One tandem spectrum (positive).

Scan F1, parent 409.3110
# above 70% of base peak
69.0703 [C5H9+], 409.3093 [C28H41O2+ (precursor)]
# 30-70%
81.0701 [C6H9+], 83.0856 [C6H11+], 95.0855 [C7H11+], 107.0854 [C8H11+], 191.1064 [C12H15O2+], 391.2986 [C28H39O+ (H2O lost)]
# 10-30%
93.0699 [C7H9+], 121.1009
Annotation: The ion is C28H41O2+. Confidence 1.00. Eluted at 7.9 min.

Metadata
Source given for the study: environmental samples
Mass spectrometer: Q Exactive
Sample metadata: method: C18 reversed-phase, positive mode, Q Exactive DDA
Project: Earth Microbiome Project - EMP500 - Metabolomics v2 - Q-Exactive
